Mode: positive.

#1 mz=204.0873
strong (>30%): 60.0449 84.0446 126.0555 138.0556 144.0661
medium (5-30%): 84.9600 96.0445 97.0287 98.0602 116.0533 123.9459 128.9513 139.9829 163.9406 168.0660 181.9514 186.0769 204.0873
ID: Composition C8H14NO5+; not identified further. Likely class: Organooxygen compounds. (p = 1.00). It comes off at 7 s.
Assigned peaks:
  m/z 204.0873 C8H14NO5+ precursor
  m/z 186.0769 C8H12NO4+ (H2O lost)
  m/z 168.0660 C8H10NO3+ (2 H2O lost)
  m/z 144.0661 C6H10NO3+ (C2H4O2 lost)
  m/z 138.0556 C7H8NO2+ (CH6O3 lost)
  m/z 126.0555 C6H8NO2+ (C2H6O3 lost)
  m/z 98.0602 C5H8NO+
  m/z 97.0287 C5H5O2+
  m/z 96.0445 C5H6NO+
  m/z 84.0446 C4H6NO+
  m/z 60.0449 C2H6NO+

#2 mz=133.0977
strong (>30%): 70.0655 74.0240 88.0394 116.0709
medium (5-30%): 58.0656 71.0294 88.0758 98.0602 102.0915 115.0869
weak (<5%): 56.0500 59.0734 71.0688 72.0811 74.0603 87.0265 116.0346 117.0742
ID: Composition C5H13N2O2+; not identified further. Likely class: Carboxylic acids and derivatives. (p = 1.00). It comes off at 15 s.
Assigned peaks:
  m/z 116.0709 C5H10NO2+ (NH3 lost)
  m/z 115.0869 C5H11N2O+ (H2O lost)
  m/z 98.0602 C5H8NO+ (H2O + NH3 lost)
  m/z 88.0758 C4H10NO+ (CH3NO lost)
  m/z 88.0394 C3H6NO2+ (C2H7N lost)
  m/z 74.0603 C3H8NO+ (C2H5NO lost)
  m/z 74.0240 C2H4NO2+ (C3H9N lost)
  m/z 70.0655 C4H8N+ (CH5NO2 lost)
  m/z 58.0656 C3H8N+ (C2H5NO2 lost)

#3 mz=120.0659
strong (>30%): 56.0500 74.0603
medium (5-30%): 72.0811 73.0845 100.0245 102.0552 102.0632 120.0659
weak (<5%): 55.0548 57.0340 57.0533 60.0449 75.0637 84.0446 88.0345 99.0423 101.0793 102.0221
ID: Likely formula C4H9NO3 ([M+H]+, ion C4H10NO3+). Likely class: Carboxylic acids and derivatives. (p = 0.96). It comes off at 15 s.
Structure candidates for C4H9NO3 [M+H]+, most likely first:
  threonine, CC(O)C(N)C(=O)O: 0.15
  something else: 0.85
Assigned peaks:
  m/z 120.0659 C4H10NO3+ precursor
  m/z 102.0552 C4H8NO2+ (H2O lost)
  m/z 84.0446 C4H6NO+ (2 H2O lost)
  m/z 74.0603 C3H8NO+ (CH2O2 lost)
  m/z 56.0500 C3H6N+ (CH2O2 + H2O lost)

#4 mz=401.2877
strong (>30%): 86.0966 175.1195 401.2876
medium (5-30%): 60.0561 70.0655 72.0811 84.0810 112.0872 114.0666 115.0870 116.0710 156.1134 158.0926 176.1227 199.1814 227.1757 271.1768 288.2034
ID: Putatively leucylisoleucylarginine (C18H36N6O4, [M+H]+): CCC(C)C(NC(=O)C(N)CC(C)C)C(=O)NC(CCCN=C(N)N)C(=O)O The spectrum does not separate it from leucylleucylarginine (CC(C)CC(N)C(=O)NC(CC(C)C)C(=O)NC(CCCN=C(N)N)C(=O)O). (Organic Polymers > Polypeptides). It comes off at 29 s.
Assigned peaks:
  m/z 401.2876 C18H37N6O4+ precursor
  m/z 288.2034 C12H26N5O3+
  m/z 271.1768 C12H23N4O3+
  m/z 227.1757 C12H23N2O2+
  m/z 199.1814 C11H23N2O+
  m/z 175.1195 C6H15N4O2+
  m/z 158.0926 C6H12N3O2+
  m/z 156.1134 C7H14N3O+
  m/z 116.0710 C5H10NO2+
  m/z 115.0870 C5H11N2O+
  m/z 114.0666 C4H8N3O+
  m/z 112.0872 C5H10N3+
  m/z 86.0966 C5H12N+
  m/z 84.0810 C5H10N+
  m/z 72.0811 C4H10N+
  m/z 70.0655 C4H8N+

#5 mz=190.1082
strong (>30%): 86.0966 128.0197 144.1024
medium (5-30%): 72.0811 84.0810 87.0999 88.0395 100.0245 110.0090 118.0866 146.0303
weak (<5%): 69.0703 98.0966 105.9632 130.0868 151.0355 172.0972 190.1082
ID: Composition C8H16NO4+; not identified further. Likely class: Carboxylic acids and derivatives. (p = 1.00). It comes off at 26 s.
Assigned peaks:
  m/z 190.1082 C8H16NO4+ precursor
  m/z 144.1024 C7H14NO2+ (CH2O2 lost)
  m/z 130.0868 C6H12NO2+ (C2H4O2 lost)
  m/z 118.0866 C5H12NO2+ (C3H4O2 lost)
  m/z 98.0966 C6H12N+ (C2H4O4 lost)
  m/z 88.0395 C3H6NO2+
  m/z 86.0966 C5H12N+
  m/z 84.0810 C5H10N+
  m/z 72.0811 C4H10N+

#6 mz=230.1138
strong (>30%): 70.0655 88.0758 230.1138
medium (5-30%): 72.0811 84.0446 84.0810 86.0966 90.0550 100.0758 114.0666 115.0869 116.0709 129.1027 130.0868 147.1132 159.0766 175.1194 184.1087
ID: Likely formula C9H15N3O4 ([M+H]+, ion C9H16N3O4+). (p = 0.74). It comes off at 23 s.
Assigned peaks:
  m/z 230.1138 C9H16N3O4+ precursor
  m/z 184.1087 C8H14N3O2+ (CH2O2 lost)
  m/z 159.0766 C6H11N2O3+ (C3H5NO lost)
  m/z 147.1132 C6H15N2O2+ (C3HNO2 lost)
  m/z 130.0868 C6H12NO2+
  m/z 129.1027 C6H13N2O+
  m/z 116.0709 C5H10NO2+
  m/z 115.0869 C5H11N2O+
  m/z 114.0666 C4H8N3O+
  m/z 100.0758 C5H10NO+
  m/z 90.0550 C3H8NO2+
  m/z 88.0758 C4H10NO+
  m/z 86.0966 C5H12N+
  m/z 84.0810 C5H10N+
  m/z 84.0446 C4H6NO+
  m/z 72.0811 C4H10N+
  m/z 70.0655 C4H8N+

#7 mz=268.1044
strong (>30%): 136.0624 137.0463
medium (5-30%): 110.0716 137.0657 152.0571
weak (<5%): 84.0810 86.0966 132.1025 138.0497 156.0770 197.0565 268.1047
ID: C10H13N5O4, seen as [M+H]+; assigned to Adenosine, Nc1ncnc2c1ncn2C1OC(CO)C(O)C1O. Likely class: Purine nucleosides. (p = 0.91). It comes off at 22 s.
Structure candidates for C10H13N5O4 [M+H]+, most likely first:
  Adenosine, Nc1ncnc2c1ncn2C1OC(CO)C(O)C1O: 0.91
  something else: 0.09
Assigned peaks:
  m/z 268.1047 C10H14N5O4+ precursor
  m/z 152.0571 C5H6N5O+
  m/z 137.0463 C5H5N4O+
  m/z 136.0624 C5H6N5+ protonated adenine
  m/z 110.0716 C5H8N3+

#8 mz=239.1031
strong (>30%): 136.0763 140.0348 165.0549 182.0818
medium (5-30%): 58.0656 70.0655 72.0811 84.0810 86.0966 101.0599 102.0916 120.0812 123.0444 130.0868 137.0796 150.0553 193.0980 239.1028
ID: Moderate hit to Gly-Tyr, NCC(O)=NC(Cc1ccc(O)cc1)C(=O)O; C11H14N2O4 as [M+H]+. The formula is firmer than the structure. Compound class: Organic acids and derivatives > Carboxylic acids and derivatives. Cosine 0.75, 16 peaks. It comes off at 27 s.
Assigned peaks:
  m/z 239.1028 C11H15N2O4+ precursor
  m/z 193.0980 C10H13N2O2+ (CH2O2 lost)
  m/z 182.0818 C9H12NO3+ (C2H3NO lost)
  m/z 165.0549 C9H9O3+ (C2H6N2O lost)
  m/z 140.0348 C6H6NO3+ (C5H9NO lost)
  m/z 136.0763 C8H10NO+
  m/z 130.0868 C6H12NO2+
  m/z 123.0444 C7H7O2+
  m/z 120.0812 C8H10N+
  m/z 86.0966 C5H12N+
  m/z 84.0810 C5H10N+
  m/z 72.0811 C4H10N+
  m/z 70.0655 C4H8N+

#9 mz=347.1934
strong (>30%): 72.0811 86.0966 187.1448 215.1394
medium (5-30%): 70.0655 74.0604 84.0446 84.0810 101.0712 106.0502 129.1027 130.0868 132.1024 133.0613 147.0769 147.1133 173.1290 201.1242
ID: Likely formula C14H26N4O6 ([M+H]+, ion C14H27N4O6+). (p = 0.99). It comes off at 24 s.
Assigned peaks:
  m/z 215.1394 C10H19N2O3+
  m/z 201.1242 C9H17N2O3+
  m/z 187.1448 C9H19N2O2+
  m/z 173.1290 C8H17N2O2+
  m/z 147.1133 C6H15N2O2+
  m/z 147.0769 C5H11N2O3+
  m/z 133.0613 C4H9N2O3+
  m/z 132.1024 C6H14NO2+
  m/z 130.0868 C6H12NO2+
  m/z 129.1027 C6H13N2O+
  m/z 106.0502 C3H8NO3+
  m/z 101.0712 C4H9N2O+
  m/z 86.0966 C5H12N+
  m/z 84.0810 C5H10N+
  m/z 84.0446 C4H6NO+
  m/z 74.0604 C3H8NO+
  m/z 72.0811 C4H10N+
  m/z 70.0655 C4H8N+

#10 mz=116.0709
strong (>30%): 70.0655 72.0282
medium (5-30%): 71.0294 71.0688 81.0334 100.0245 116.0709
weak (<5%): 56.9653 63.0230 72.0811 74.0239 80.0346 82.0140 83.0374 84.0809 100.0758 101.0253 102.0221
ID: Composition C5H10NO2+; not identified further. Likely class: Carboxylic acids and derivatives. May be an in-source fragment. (p = 1.00). It comes off at 14 s.
Assigned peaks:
  m/z 116.0709 C5H10NO2+ precursor
  m/z 81.0334 C5H5O+ (H2O + NH3 lost)
  m/z 74.0239 C2H4NO2+ (C3H6 lost)
  m/z 70.0655 C4H8N+ (CH2O2 lost)

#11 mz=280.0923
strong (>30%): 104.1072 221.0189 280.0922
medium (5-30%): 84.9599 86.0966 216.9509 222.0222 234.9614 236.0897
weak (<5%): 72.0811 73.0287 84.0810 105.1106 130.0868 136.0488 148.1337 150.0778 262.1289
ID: C8H20NO6P, seen as [M+Na]+; assigned to Glycero-3-phosphocholine, C[N+](C)(C)CCOP(=O)([O-])OCC(O)CO. Likely class: Glycerophospholipids. (p = 0.94). It comes off at 15 s.
Structure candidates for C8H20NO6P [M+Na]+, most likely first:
  Glycero-3-phosphocholine, C[N+](C)(C)CCOP(=O)([O-])OCC(O)CO: 0.94
  something else: 0.06
Assigned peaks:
  m/z 280.0922 C8H20NNaO6P+ precursor
  m/z 221.0189 C5H11NaO6P+ (*CCOP(=O)([O-])OCC(O)CO)
  m/z 148.1337 C7H18NO2+
  m/z 104.1072 C5H14NO+ choline
  m/z 86.0966 C5H12N+
  m/z 84.0810 C5H10N+
  m/z 73.0287 C3H5O2+

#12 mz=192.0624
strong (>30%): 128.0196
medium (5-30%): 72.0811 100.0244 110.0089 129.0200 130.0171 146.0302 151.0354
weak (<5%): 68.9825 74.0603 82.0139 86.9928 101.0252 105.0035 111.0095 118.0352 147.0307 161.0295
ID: Unknown. It comes off at 18 s.

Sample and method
Source: Mus musculus
Instrument: Q-Exactive
Material: feces
Data set: assorted dataset
Repository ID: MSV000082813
